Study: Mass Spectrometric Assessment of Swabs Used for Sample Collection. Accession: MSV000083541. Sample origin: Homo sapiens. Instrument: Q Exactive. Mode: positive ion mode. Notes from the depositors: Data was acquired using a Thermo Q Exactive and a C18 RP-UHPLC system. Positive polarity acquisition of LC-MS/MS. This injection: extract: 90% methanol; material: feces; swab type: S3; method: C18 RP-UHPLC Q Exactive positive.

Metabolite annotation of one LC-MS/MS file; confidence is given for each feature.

add_spectrum(id=1, charge="1+", rt_sec=43, precursor_mz=383.0950, ions=[(57.0660,1),(63.9421,1),(81.9855,1),(101.9705,1),(142.9702,1),(185.0424,22,"C6H10NaO5+"),(203.0248,1),(221.0423,18,"C9H10NaO5+"),(383.0953,100,"precursor")])
ID: Likely formula C15H20O10 ([M+Na]+, ion C15H20NaO10+).
Ranked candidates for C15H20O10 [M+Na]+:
- Glucosyringic acid, COc1cc(C(=O)O)cc(OC)c1OC1OC(CO)C(O)C(O)C1O: 14%
- Benzoic acid + 1O, 2MeO, O-Hex, COc1cc(C(=O)OC2OC(CO)C(O)C(O)C2O)cc(OC)c1O: 8%
- COc1cc(C(=O)OC2OC(CO)C(O)C(O)C2O)cc(O)c1OC: 3%
- something else: 75%

add_spectrum(id=2, charge="1+", rt_sec=45, precursor_mz=282.1694, ions=[(87.0442,19,"C4H7O2+"),(134.0969,1,"C9H12N+"),(165.1152,4,"C10H15NO+•"),(166.1229,1,"C10H16NO+"),(183.1122,2),(196.1333,33,"C11H18NO2+ loss of C4H6O2"),(209.1054,2),(220.1344,1,"C13H18NO2+ loss of C2H6O2"),(251.1519,2),(282.1699,100,"precursor")])
ID: Ion formula C15H24NO4+; adduct and structure open.

add_spectrum(id=3, charge="1+", rt_sec=56, precursor_mz=220.1333, ions=[(55.0549,5,"C4H7+"),(56.9654,4),(87.0442,6,"C4H7O2+"),(99.0804,3,"C6H11O+"),(101.0598,5,"C5H9O2+"),(120.0808,35,"C8H10N+"),(123.0427,4),(134.0969,26,"C9H12N+ loss of C4H6O2"),(161.0599,4,"C10H9O2+ loss of C3H9N"),(220.1335,100,"precursor")])
ID: Ion formula C13H18NO2+; adduct and structure open.

add_spectrum(id=4, charge="1+", rt_sec=67, precursor_mz=205.0836, ions=[(67.0548,3),(137.0600,4,"C8H9O2+ loss of C2H5NaO"),(145.0656,4,"C10H9O+ loss of H5NaO2"),(147.0419,100,"C7H8NaO2+ loss of C3H6O"),(163.1119,3),(177.0552,4),(177.0914,3),(178.0499,3),(187.0752,4),(205.0839,81,"precursor")])
ID: Ion formula C10H14NaO3+; adduct and structure open.
Ranked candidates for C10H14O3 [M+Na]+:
- 2,2,6-trimethyl-7,7a-dihydro-3aH-1,3-benzodioxol-4-one, CC1=CC(=O)C2OC(C)(C)OC2C1: 8%
- 2,2-dimethyl-4,4a,8,8a-tetrahydro-1,3-benzodioxin-5-one, CC1(C)OCC2C(=O)C=CCC2O1: 5%
- 2,2,3a-trimethyl-4,7a-dihydro-1,3-benzodioxol-5-one, CC1(C)OC2C=CC(=O)CC2(C)O1: 4%
- 2,2,7a-trimethyl-3a,4-dihydro-1,3-benzodioxol-5-one, CC1(C)OC2CC(=O)C=CC2(C)O1: 4%
- something else: 79%

add_spectrum(id=5, charge="1+", rt_sec=99, precursor_mz=245.1859, ions=[(70.0292,3),(84.0810,3),(86.0966,100,"C5H12N+"),(129.1023,8,"C6H13N2O+"),(140.1069,20,"C8H14NO+"),(182.1175,12,"C10H16NO2+ loss of C2H9NO"),(186.1127,30,"C9H16NO3+ loss of C3H9N"),(199.0638,4),(199.1446,4),(217.0745,7)])
ID: Ion formula C12H25N2O3+; adduct and structure open. Class: Carboxylic acids and derivatives.

add_spectrum(id=6, charge="1+", rt_sec=100, precursor_mz=257.1359, ions=[(50.0484,1),(140.0683,14),(183.0995,55,"C8H16NaO3+ loss of C3H6O2"),(239.1252,2),(257.1361,100,"precursor")])
ID: Likely formula C11H22O5 ([M+Na]+, ion C11H22NaO5+).

add_spectrum(id=7, charge="1+", rt_sec=101, precursor_mz=271.1649, ions=[(70.0656,21,"C4H8N+"),(84.9600,20),(113.0710,12,"C5H9N2O+"),(136.0759,5,"C8H10NO+"),(140.1072,12,"C8H14NO+"),(144.1028,5,"C7H14NO2+"),(154.0867,5,"C8H12NO2+"),(225.1606,28,"C12H21N2O2+ loss of CH2O2"),(253.1543,5,"C13H21N2O3+ loss of H2O"),(271.1665,100,"precursor")])
ID: Ion formula C13H23N2O4+; adduct and structure open.

add_spectrum(id=8, charge="1+", rt_sec=113, precursor_mz=243.0766, ions=[(79.0542,2),(102.0910,2),(120.8900,2),(123.0804,9),(125.0962,3),(143.1067,8),(197.0711,4),(215.0819,100,"C12H11N2O2+ loss of CO"),(216.0870,3),(243.0767,99,"precursor")])
ID: Likely formula C13H10N2O3 ([M+H]+, ion C13H11N2O3+).

add_spectrum(id=9, charge="1+", rt_sec=133, precursor_mz=360.1445, ions=[(70.0655,14,"C4H8N+"),(123.0442,10,"C7H7O2+"),(185.0813,5,"C9H13O4+"),(190.0864,10,"C11H12NO2+"),(191.0706,34,"C11H11O3+"),(208.0973,100,"C11H14NO3+"),(209.1002,5),(297.1808,12),(343.1867,14),(360.1444,17,"precursor")])
ID: Likely formula C19H21NO6 ([M+H]+, ion C19H22NO6+). Class: Flavonoids.
Ranked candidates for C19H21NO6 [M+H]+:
- Oc1ccc(C2Oc3cc(O)c(C4CCCN4)c(O)c3CC2O)cc1O (in silico): 12%
- Oc1ccc(C2Oc3c(c(O)cc(O)c3C3CCCN3)CC2O)cc1O (in silico): 3%
- something else: 85%

add_spectrum(id=10, charge="1+", rt_sec=136, precursor_mz=330.2027, ions=[(70.0655,63,"C4H8N+"),(85.0399,36,"C3H5N2O+"),(116.0708,61,"C5H10NO2+"),(137.0712,27,"C7H9N2O+"),(182.0928,28,"C8H12N3O2+"),(200.1032,100,"C8H14N3O3+"),(215.1395,31,"C10H19N2O3+"),(295.1642,14),(312.1922,19,"C15H26N3O4+ loss of H2O"),(330.2022,72,"precursor")])
ID: Ion formula C15H28N3O5+; adduct and structure open. Class: Carboxylic acids and derivatives.

add_spectrum(id=11, charge="1+", rt_sec=139, precursor_mz=169.1224, ions=[(71.0496,25,"C4H7O+ loss of C6H10O"),(81.0702,5,"C6H9+ loss of C4H8O2"),(99.0442,100,"C5H7O2+ loss of C5H10"),(109.0287,6),(109.0650,8,"C7H9O+ loss of C3H8O"),(111.0442,7,"C6H7O2+ loss of C4H10"),(111.0807,5,"C7H11O+ loss of C3H6O"),(123.0807,8,"C8H11O+ loss of C2H6O"),(141.0549,19),(169.1227,10,"precursor")])
ID: Ion formula C10H17O2+; adduct and structure open.

add_spectrum(id=12, charge="1+", rt_sec=139, precursor_mz=290.1597, ions=[(123.0443,56,"C7H7O2+"),(130.0501,46,"C5H8NO3+"),(139.0392,100,"C7H7O3+"),(147.0441,18,"C9H7O2+"),(165.0550,19),(176.0553,15,"C6H10NO5+"),(184.1337,26,"C10H18NO2+"),(212.1284,11,"C11H18NO3+ loss of C2H6O3"),(216.1023,13),(230.1391,72,"C11H20NO4+ loss of C2H4O2")])
ID: Likely formula C13H23NO6 ([M+H]+, ion C13H24NO6+). Class: Carboxylic acids and derivatives.

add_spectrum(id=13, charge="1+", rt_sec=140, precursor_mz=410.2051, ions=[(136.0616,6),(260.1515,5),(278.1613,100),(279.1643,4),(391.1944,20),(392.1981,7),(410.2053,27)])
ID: Unassigned.

add_spectrum(id=14, charge="1+", rt_sec=141, precursor_mz=309.1812, ions=[(55.0548,5,"C4H7+"),(70.0654,2,"C4H8N+"),(83.0494,3,"C5H7O+"),(101.0598,7,"C5H9O2+"),(109.0761,2,"C6H9N2+"),(147.0916,3,"C9H11N2+"),(209.1288,29,"C11H17N2O2+"),(291.1191,3),(291.1711,3,"C16H23N2O3+ loss of H2O"),(309.1808,100,"precursor")])
ID: Best ion formula, uncertain: C16H25N2O4+.

add_spectrum(id=15, charge="1+", rt_sec=147, precursor_mz=225.1598, ions=[(95.0492,20,"C6H7O+"),(99.0441,4,"C5H7O2+"),(109.0648,5,"C7H9O+"),(123.0806,8,"C8H11O+"),(139.0755,9,"C8H11O2+ loss of C4H10N2"),(149.0963,6,"C10H13O+ loss of C2H8N2O"),(179.1551,5,"C11H19N2+ loss of CH2O2"),(207.1498,67,"C12H19N2O+ loss of H2O"),(208.1533,4),(225.1604,100,"precursor")])
ID: Likely formula C12H20N2O2 ([M+H]+, ion C12H21N2O2+).

add_spectrum(id=16, charge="1+", rt_sec=149, precursor_mz=211.0754, ions=[(153.0700,6,"C12H9+ loss of C2H2O2"),(155.0856,15,"C12H11+ loss of C2O2"),(165.0700,14,"C13H9+ loss of CH2O2"),(168.0571,4,"C12H8O+•"),(181.0649,7,"C13H9O+ loss of CH2O"),(183.0805,27,"C13H11O+ loss of CO"),(193.0650,5,"C14H9O+ loss of H2O"),(193.0842,8),(200.0902,4),(211.0757,100,"precursor")])
ID: Ion formula C14H11O2+; adduct and structure open.

add_spectrum(id=17, charge="1+", rt_sec=152, precursor_mz=214.1437, ions=[(70.0655,7,"C4H8N+"),(83.0857,13,"C6H11+"),(84.0445,16,"C4H6NO+"),(95.0856,37,"C7H11+"),(111.0805,7,"C7H11O+"),(140.1436,7,"C9H18N+ loss of C2H2O3"),(168.1385,94,"C10H18NO+ loss of CH2O2"),(186.1492,7,"C10H20NO2+ loss of CO"),(196.1333,27,"C11H18NO2+ loss of H2O"),(214.1440,100,"precursor")])
ID: Ion formula C11H20NO3+; adduct and structure open.

add_spectrum(id=18, charge="1+", rt_sec=152, precursor_mz=422.1084, ions=[(69.0340,14,"C4H5O+"),(81.0337,18,"C5H5O+"),(106.0289,82,"C6H4NO+"),(109.0285,22,"C6H5O2+"),(124.0395,100,"C6H6NO2+"),(137.0235,38,"C7H5O3+"),(250.0715,41,"C12H12NO5+"),(268.0817,41,"C12H14NO6+"),(391.1949,40),(404.0977,15,"C19H18NO9+ loss of H2O")])
ID: Ion formula C19H20NO10+; adduct and structure open.

add_spectrum(id=19, charge="1+", rt_sec=155, precursor_mz=539.1738, ions=[(181.0498,15,"C9H9O4+"),(185.0421,8,"C6H10NaO5+"),(232.0713,22,"C11H13NaO4+•"),(233.0771,6),(267.0837,6,"C11H16NaO6+"),(329.0846,17,"C12H18NaO9+"),(395.1321,6,"C17H24NaO9+"),(477.1743,12,"C22H30NaO10+ loss of CH2O3"),(479.1536,8,"C21H28NaO11+ loss of C2H4O2"),(539.1738,100,"precursor")])
ID: Likely formula C23H32O13 ([M+Na]+, ion C23H32NaO13+). Class: Saccharolipids.
Ranked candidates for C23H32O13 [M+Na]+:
- COc1cc(C=CCO)cc(OC)c1OC1OC(COC(=O)CC(C)(O)CC(=O)O)C(O)C(O)C1O: 44%
- COC(=O)CCc1ccc(OC)cc1OC1OC(COC(=O)CC(C)(O)CC(=O)O)C(O)C(O)C1O: 5%
- something else: 51%

add_spectrum(id=20, charge="1+", rt_sec=156, precursor_mz=447.1833, ions=[(89.0598,5,"C4H9O2+"),(103.0390,6,"C4H7O3+"),(203.0528,13,"C6H12NaO6+"),(223.1307,10,"C11H20NaO3+"),(267.1203,4,"C12H20NaO5+"),(285.1308,55,"C12H22NaO6+"),(286.1346,4),(373.1467,3,"C15H26NaO9+ loss of C3H6O2"),(385.1850,3,"C17H30NaO8+ loss of CH2O3"),(447.1841,100,"precursor")])
ID: Likely formula C18H32O11 ([M+Na]+, ion C18H32NaO11+).
